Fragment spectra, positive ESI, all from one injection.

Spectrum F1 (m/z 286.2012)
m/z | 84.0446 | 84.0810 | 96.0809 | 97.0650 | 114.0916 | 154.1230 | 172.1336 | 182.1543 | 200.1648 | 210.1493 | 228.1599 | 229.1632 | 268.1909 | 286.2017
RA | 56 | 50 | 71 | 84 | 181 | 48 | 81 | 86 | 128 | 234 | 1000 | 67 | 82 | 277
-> The ion is C15H28NO4+. Estimated probability 0.99. RT 3.8 min.
Fragment ions: 286.2017 C15H28NO4+ precursor | 268.1909 C15H26NO3+ (loss of H2O) | 228.1599 C12H22NO3+ (loss of C3H6O) | 210.1493 C12H20NO2+ (loss of C3H8O2) | 200.1648 C11H22NO2+ (loss of C4H6O2) | 182.1543 C11H20NO+ | 172.1336 C9H18NO2+ | 154.1230 C9H16NO+ | 114.0916 C6H12NO+ | 97.0650 C6H9O+ | 96.0809 C6H10N+ | 84.0810 C5H10N+ | 84.0446 C4H6NO+

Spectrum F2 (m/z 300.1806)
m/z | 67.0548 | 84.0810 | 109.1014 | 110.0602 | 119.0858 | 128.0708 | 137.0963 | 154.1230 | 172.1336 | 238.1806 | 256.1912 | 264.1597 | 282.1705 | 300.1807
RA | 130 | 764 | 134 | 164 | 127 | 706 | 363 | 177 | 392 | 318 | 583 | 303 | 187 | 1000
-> The ion is C15H26NO5+. Estimated probability 1.00. RT 3.7 min.
Fragment ions: 300.1807 C15H26NO5+ precursor | 282.1705 C15H24NO4+ (loss of H2O) | 264.1597 C15H22NO3+ (loss of 2 H2O) | 256.1912 C14H26NO3+ (loss of CO2) | 238.1806 C14H24NO2+ (loss of CH2O3) | 172.1336 C9H18NO2+ | 154.1230 C9H16NO+ | 137.0963 C9H13O+ | 128.0708 C6H10NO2+ | 119.0858 C9H11+ | 110.0602 C6H8NO+ | 109.1014 C8H13+ | 84.0810 C5H10N+ | 67.0548 C5H7+

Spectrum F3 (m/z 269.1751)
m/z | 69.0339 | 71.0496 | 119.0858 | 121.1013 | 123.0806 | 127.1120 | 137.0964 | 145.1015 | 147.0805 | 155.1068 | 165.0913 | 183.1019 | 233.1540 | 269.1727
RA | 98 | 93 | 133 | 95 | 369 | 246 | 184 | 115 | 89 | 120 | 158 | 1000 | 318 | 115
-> The ion is C15H25O4+. Estimated probability 1.00. RT 3.7 min.
Fragment ions: 269.1727 C15H25O4+ precursor | 233.1540 C15H21O2+ (loss of 2 H2O) | 183.1019 C10H15O3+ (loss of C5H10O) | 165.0913 C10H13O2+ | 155.1068 C9H15O2+ | 147.0805 C10H11O+ | 145.1015 C11H13+ | 137.0964 C9H13O+ | 127.1120 C8H15O+ | 123.0806 C8H11O+ | 121.1013 C9H13+ | 119.0858 C9H11+ | 71.0496 C4H7O+ | 69.0339 C4H5O+

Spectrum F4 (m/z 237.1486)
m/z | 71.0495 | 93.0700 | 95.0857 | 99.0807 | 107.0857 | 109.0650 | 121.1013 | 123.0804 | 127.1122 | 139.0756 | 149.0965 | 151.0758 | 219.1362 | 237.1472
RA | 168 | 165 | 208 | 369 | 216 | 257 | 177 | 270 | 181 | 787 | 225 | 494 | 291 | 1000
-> No confident match or formula. RT 3.7 min.

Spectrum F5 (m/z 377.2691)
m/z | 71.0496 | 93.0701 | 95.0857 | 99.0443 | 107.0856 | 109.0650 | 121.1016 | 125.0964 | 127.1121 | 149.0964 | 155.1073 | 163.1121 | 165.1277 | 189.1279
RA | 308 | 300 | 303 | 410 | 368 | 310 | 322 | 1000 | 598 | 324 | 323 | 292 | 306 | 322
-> Precursor ion composition C23H37O4+; no structure assigned. RT 3.8 min.
Fragment ions: 189.1279 C13H17O+ | 165.1277 C11H17O+ | 163.1121 C11H15O+ | 155.1073 C9H15O2+ | 149.0964 C10H13O+ | 127.1121 C8H15O+ | 125.0964 C8H13O+ | 121.1016 C9H13+ | 109.0650 C7H9O+ | 107.0856 C8H11+ | 99.0443 C5H7O2+ | 95.0857 C7H11+ | 93.0701 C7H9+ | 71.0496 C4H7O+

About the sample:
Sample origin: Homo sapiens
MS platform: Q Exactive
Sample metadata: method: C18 RP-UHPLC Q Exactive positive; material: feces; extract: 100% water; swab type: S3
Project: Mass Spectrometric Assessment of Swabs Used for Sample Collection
